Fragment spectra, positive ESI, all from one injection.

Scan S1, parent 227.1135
83.060 (4, C4H7N2+ (*Cc1cnc[nH]1)), 93.045 (5, C5H5N2+), 95.060 (7, C5H7N2+), 110.071 (100, C5H8N3+ histidine immonium), 111.074 (4), 122.071 (12, C6H8N3+), 146.071 (2, C8H8N3+ (loss of CH7NO3)), 152.081 (2, C7H10N3O+ (loss of C2H5NO2)), 156.076 (24, C6H10N3O2+ (loss of C3H5NO)), 157.079 (1), 164.081 (6, C8H10N3O+ (loss of CH5NO2)), 181.108 (3, C8H13N4O+ (loss of CH2O2)), 210.087 (2, C9H12N3O3+ (loss of NH3))
Annotation?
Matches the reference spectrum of Carnosine. Formula C9H14N4O3, ion [M+H]+, structure NCCC(O)=NC(Cc1cnc[nH]1)C(=O)O. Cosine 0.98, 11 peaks. Eluted at 13 s.

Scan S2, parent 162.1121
58.067 (4), 60.083 (7), 83.050 (1), 85.028 (32, C4H5O2+ (loss of C3H11NO)), 86.031 (2), 101.060 (8, C5H9O2+ (loss of C2H7NO)), 102.091 (72, C5H12NO+ (loss of C2H4O2)), 103.038 (76, C4H7O3+ (loss of C3H9N)), 103.093 (5), 104.041 (3), 160.131 (10), 162.112 (100, precursor)
Best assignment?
Composition C7H16NO3+; not identified further. (p = 1.00). Eluted at 17 s.

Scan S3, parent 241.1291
95.060 (10, C5H7N2+ (*Cc1cncn1C)), 96.067 (36), 97.075 (18, C5H9N2+ (*Cc1cncn1C)), 107.060 (4), 109.076 (100, C6H9N2+), 110.075 (7), 111.057 (4), 122.070 (2, C6H8N3+), 124.087 (19, C6H10N3+), 125.071 (6, C6H9N2O+), 126.102 (46, C6H12N3+), 135.055 (11, C7H7N2O+), 136.086 (5, C7H10N3+), 137.046 (2), 148.086 (3, C8H10N3+ (loss of C2H7NO3)), 150.103 (10, C8H12N3+ (loss of C2H5NO3)), 151.086 (3, C8H11N2O+ (loss of C2H6N2O2)), 153.065 (59, C7H9N2O2+ (*C(Cc1cncn1C)C(=O)O)), 154.066 (2), 168.113 (8, C8H14N3O+ (loss of C2H3NO2)), 169.117 (2), 170.091 (71, C7H12N3O2+ (*NC(Cc1cncn1C)C(=O)O)), 171.097 (3), 179.129 (3, C9H15N4+ (loss of CH2O3)), 180.110 (6), 197.137 (4), 224.100 (6, C10H14N3O3+ (loss of NH3)), 241.129 (20, precursor)
What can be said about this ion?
[M+H]+ of Anserine (C10H16N4O3); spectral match. Cn1cncc1CC(NC(=O)CCN)C(=O)O. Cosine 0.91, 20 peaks. Eluted at 17 s.

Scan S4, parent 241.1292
95.059 (17, C5H7N2+ (*Cc1cncn1C)), 96.068 (23), 97.076 (15, C5H9N2+ (*Cc1cncn1C)), 107.057 (5), 109.075 (100, C6H9N2+), 110.074 (7), 124.087 (23, C6H10N3+), 125.069 (5), 126.102 (57, C6H12N3+), 132.076 (4), 135.055 (8, C7H7N2O+), 137.046 (4), 153.065 (39, C7H9N2O2+ (*C(Cc1cncn1C)C(=O)O)), 168.114 (5), 170.092 (51, C7H12N3O2+ (*NC(Cc1cncn1C)C(=O)O)), 170.912 (4), 171.092 (8), 212.099 (6), 224.105 (11), 241.129 (15, precursor)
Which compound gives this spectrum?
Level 2: Anserine | C10H16N4O3 | [M+H]+ | Cn1cncc1CC(NC(=O)CCN)C(=O)O. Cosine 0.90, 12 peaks. Eluted at 18 s.

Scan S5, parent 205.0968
91.055 (6, C7H7+), 115.055 (11, C9H7+ (loss of C2H6N2O2)), 116.057 (9), 117.059 (10), 118.064 (100, C8H8N+ (*c1c[nH]c2ccccc12)), 119.067 (4), 130.065 (16, C9H8N+ indolylmethyl (quinolinium)), 131.071 (5), 132.082 (26, C9H10N+ (*Cc1c[nH]c2ccccc12)), 133.008 (3), 142.065 (22, C10H8N+ (loss of CH5NO2)), 143.073 (36), 144.079 (61, C10H10N+ (loss of CH3NO2)), 145.083 (4), 146.060 (88, C9H8NO+ (loss of C2H5NO)), 147.064 (8), 159.092 (21, C10H11N2+ tryptophan immonium), 170.059 (21, C11H8NO+ (loss of H2O + NH3)), 188.068 (18, C11H10NO2+ (loss of NH3))
Best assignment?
Level 2: Tryptophan | C11H12N2O2 | [M+H]+ | NC(Cc1c[nH]c2ccccc12)C(=O)O. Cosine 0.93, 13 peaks. Eluted at 55 s.

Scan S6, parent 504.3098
95.085 (5, C7H11+), 104.108 (7, C5H14NO+), 107.086 (8, C8H11+), 121.100 (6, C9H13+), 133.101 (5, C10H13+), 135.115 (9), 184.077 (6), 306.281 (8, C20H36NO+), 332.297 (13, C22H38NO+), 333.301 (8, C19H41O4+), 363.292 (100, C23H39O3+), 364.292 (25), 365.269 (62, C22H37O4+), 366.270 (13)
Identity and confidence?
Composition C25H47NO7P+; not identified further. (p = 1.00). Eluted at 420 s.

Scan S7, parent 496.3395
86.097 (2), 104.107 (15, C5H14NO+), 105.110 (2), 124.999 (5, C2H6O4P+), 184.073 (100), 185.078 (5), 258.112 (3), 313.275 (5), 314.276 (2), 478.329 (5, C24H49NO6P+ (loss of H2O)), 496.341 (26, precursor)
Which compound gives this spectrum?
LPC 16:0, C24H50NO7P, [M+H]+; lysophosphatidylcholine by its class-specific fragments. Branching and the place of the chain on the backbone are not determined. Eluted at 420 s.

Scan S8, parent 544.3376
86.097 (7, C5H12N+), 95.086 (2), 97.100 (2), 104.106 (8, C5H14NO+), 111.117 (2), 121.101 (2), 124.999 (4), 135.116 (2), 146.981 (46, C2H5NaO4P+), 163.147 (1), 164.992 (3), 184.073 (100), 185.078 (4), 240.101 (5), 339.290 (46, C21H39O3+), 340.295 (14), 361.266 (3), 364.022 (1), 372.189 (3), 372.689 (1), 475.216 (2), 485.265 (40, C23H43NaO7P+ (loss of C3H9N)), 486.267 (11), 504.286 (1), 528.348 (1), 541.331 (2), 541.831 (2), 544.338 (17, precursor)
Annotation?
Composition C26H52NNaO7P+; not identified further. (p = 0.95). Eluted at 425 s.

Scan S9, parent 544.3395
86.096 (4), 104.107 (6, C5H14NO+), 146.982 (23, C2H5NaO4P+), 184.073 (100), 185.078 (5), 339.291 (21), 340.291 (4), 485.263 (18, C23H43NaO7P+ (loss of C3H9N)), 486.266 (4), 544.342 (7, precursor)
Which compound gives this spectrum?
Composition C26H52NNaO7P+; not identified further. Likely class: Glycerophospholipids. (p = 0.95). Eluted at 427 s.

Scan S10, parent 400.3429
85.029 (100, C4H5O2+), 86.031 (7), 144.101 (13, C7H14NO2+), 283.268 (7), 341.270 (22, C20H37O4+ (loss of C3H9N)), 342.274 (6), 400.344 (84, precursor)
Annotation?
[M+H]+ of CAR 16:0, C23H45NO4 (rule-based lipid annotation). Eluted at 444 s.

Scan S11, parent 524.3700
86.095 (4), 104.106 (19, C5H14NO+), 125.000 (2), 184.073 (100), 185.076 (6), 258.114 (3), 341.304 (6, C21H41O3+), 342.306 (2), 506.363 (6, C26H53NO6P+ (loss of H2O)), 507.357 (2), 524.370 (25, precursor)
Identity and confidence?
LPC 18:0, C26H54NO7P, [M+H]+; lysophosphatidylcholine by its class-specific fragments. Eluted at 457 s.

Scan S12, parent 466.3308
294.315 (100, C20H40N+), 295.318 (23), 312.330 (18), 313.326 (6), 393.288 (5), 448.314 (6, C23H47NO5P+ (loss of H2O)), 463.304 (38), 464.311 (17), 466.332 (9, precursor)
What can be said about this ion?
Ion C23H49NO6P+, likely [M+H]+ of C23H48NO6P; structure open. (p = 0.94). Eluted at 462 s.
Structure candidates for C23H48NO6P [M+H]+, most likely first: CCCCCCCCC=CCCCCCCCCNCCOP(=O)(O)OCC(O)CO (in silico) 0.09 | other 0.91

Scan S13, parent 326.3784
184.207 (2, C12H26N+), 186.221 (20, C12H28N+), 187.224 (4), 326.379 (100, precursor)
Identity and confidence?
Didecyl-dimethylammonium, CCCCCCCCCC[N+](C)(C)CCCCCCCCCC or a close isomer (C22H48N, [M]+). (p = 0.96). Eluted at 473 s.
Structure candidates for C22H48N [M]+, most likely first: Didecyl-dimethylammonium, CCCCCCCCCC[N+](C)(C)CCCCCCCCCC 0.96 | other 0.04

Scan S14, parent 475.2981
251.047 (71), 252.052 (9), 307.110 (100, C16H20O4P+), 308.112 (19), 363.173 (94, C20H28O4P+), 364.175 (20), 365.181 (4), 381.184 (3), 419.237 (8, C24H36O4P+ (loss of C4H8))
What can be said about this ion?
Ion C28H44O4P+, likely [M+H]+ of C28H43O4P; structure open. (p = 0.90). Eluted at 499 s.
Structure candidates for C28H43O4P [M+H]+, most likely first: bis(2,4-ditert-butylphenyl) hydrogen phosphate, CC(C)(C)c1ccc(OP(=O)(O)Oc2ccc(C(C)(C)C)cc2C(C)(C)C)c(C(C)(C)C)c1 0.30 | bis(2,6-ditert-butylphenyl) hydrogen phosphate, CC(C)(C)c1cccc(C(C)(C)C)c1OP(=O)(O)Oc1c(C(C)(C)C)cccc1C(C)(C)C 0.07 | CC(C)(C)CC(C)(C)c1ccc(OP(=O)(O)Oc2ccc(C(C)(C)CC(C)(C)C)cc2)cc1 0.04 | bis(3,5-ditert-butylphenyl) hydrogen phosphate, CC(C)(C)c1cc(OP(=O)(O)Oc2cc(C(C)(C)C)cc(C(C)(C)C)c2)cc(C(C)(C)C)c1 0.03 | other 0.56

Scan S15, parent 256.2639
69.070 (3, C5H9+), 70.066 (4, C4H8N+), 84.081 (9, C5H10N+), 95.086 (3, C7H11+), 97.102 (3, C7H13+), 98.097 (6, C6H12N+), 210.222 (2, C14H28N+ (loss of C2H6O)), 238.253 (19, C16H32N+ (loss of H2O)), 239.255 (2), 256.264 (100, precursor)
Which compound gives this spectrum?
Ion C16H34NO+, likely [M+H]+ of C16H33NO; structure open. (p = 0.97). Eluted at 550 s.

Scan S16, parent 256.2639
69.071 (10, C5H9+), 70.067 (7), 83.086 (7, C6H11+), 84.081 (31, C5H10N+), 85.083 (4), 97.102 (3, C7H13+), 98.097 (9, C6H12N+), 224.234 (4), 238.253 (22, C16H32N+ (loss of H2O)), 256.264 (100, precursor)
Annotation?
Composition C16H34NO+; not identified further. (p = 1.00). Eluted at 552 s.

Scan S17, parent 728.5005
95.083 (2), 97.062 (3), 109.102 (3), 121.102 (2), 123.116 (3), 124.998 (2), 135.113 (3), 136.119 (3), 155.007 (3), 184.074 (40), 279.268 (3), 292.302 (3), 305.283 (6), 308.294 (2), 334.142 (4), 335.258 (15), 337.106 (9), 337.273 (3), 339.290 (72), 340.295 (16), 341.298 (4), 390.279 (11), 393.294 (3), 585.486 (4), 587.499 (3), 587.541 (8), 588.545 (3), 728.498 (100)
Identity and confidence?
Unknown. Eluted at 586 s.

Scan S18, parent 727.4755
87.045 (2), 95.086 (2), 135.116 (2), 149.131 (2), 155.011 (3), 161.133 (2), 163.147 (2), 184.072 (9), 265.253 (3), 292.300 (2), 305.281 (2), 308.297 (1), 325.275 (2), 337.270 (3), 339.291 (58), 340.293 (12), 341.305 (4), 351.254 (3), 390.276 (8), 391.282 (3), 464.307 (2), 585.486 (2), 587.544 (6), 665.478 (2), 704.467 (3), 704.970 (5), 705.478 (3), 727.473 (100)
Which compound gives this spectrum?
No annotation. Eluted at 608 s.

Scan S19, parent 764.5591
108.085 (3), 115.075 (4, C6H11O2+), 117.093 (3), 121.101 (3), 123.116 (3), 125.000 (3), 157.119 (3), 184.074 (100), 185.075 (14), 265.260 (3), 308.295 (3), 330.278 (3), 341.296 (4), 359.257 (4), 389.303 (5, C25H41O3+), 577.523 (11, C37H69O4+), 578.525 (10), 602.525 (11), 621.483 (6), 622.496 (4), 625.519 (11), 626.518 (3), 709.498 (3), 761.513 (4), 761.594 (5), 762.603 (5)
What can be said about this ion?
ether phosphatidylcholine; PC O-36:6; C44H78NO7P; [M+H]+. Sum composition; the individual chains are not resolved. Eluted at 610 s.

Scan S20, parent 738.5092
81.069 (4, C6H9+), 99.080 (3), 107.085 (4, C8H11+), 131.088 (4), 147.117 (4), 149.130 (5), 184.073 (36), 237.220 (4), 277.212 (3), 311.258 (30, C19H35O3+), 312.261 (8), 330.287 (5), 337.275 (4), 361.272 (5, C23H37O3+), 377.271 (3), 597.489 (100, C39H65O4+), 598.491 (44), 599.503 (11, C39H67O4+), 601.510 (4), 735.446 (3), 736.463 (4), 738.499 (4, precursor)
Identity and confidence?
Composition C41H73NO8P+; not identified further. (p = 1.00). Eluted at 620 s.

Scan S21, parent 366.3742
81.071 (14, C6H9+), 85.101 (15, C6H13+), 95.085 (16, C7H11+), 97.101 (16, C7H13+), 100.074 (17, C5H10NO+), 102.091 (19, C5H12NO+), 109.099 (11), 135.116 (12, C10H15+), 144.138 (100, C8H18NO+), 149.132 (11, C11H17+), 366.375 (26, precursor)
What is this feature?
Ion C24H48NO+, likely [M+H]+ of C24H47NO; structure open. (p = 0.72). Eluted at 621 s.

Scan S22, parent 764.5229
107.086 (3), 109.100 (3), 119.088 (3), 123.115 (5, C9H15+), 133.102 (4), 147.118 (3), 180.139 (3), 184.073 (23), 185.076 (3), 203.182 (8), 263.238 (3), 307.301 (3), 330.280 (8, C22H36NO+), 336.263 (4, C17H39NO3P+), 337.275 (26, C21H37O3+), 338.278 (8), 341.303 (4), 361.273 (3), 375.257 (3), 392.296 (4), 577.525 (5), 578.528 (3), 623.505 (100, C41H67O4+), 624.506 (42), 625.514 (13), 626.523 (5), 627.528 (3), 764.534 (8)
What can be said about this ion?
Composition C43H75NO8P+; not identified further. Likely class: Glycerophospholipids. (p = 1.00). Eluted at 629 s.

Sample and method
Source given for the study: food metagenome
Instrument: maXis
Run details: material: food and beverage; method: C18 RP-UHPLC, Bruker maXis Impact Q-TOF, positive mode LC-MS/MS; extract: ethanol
Data set: Global Foodomics dataset 3500
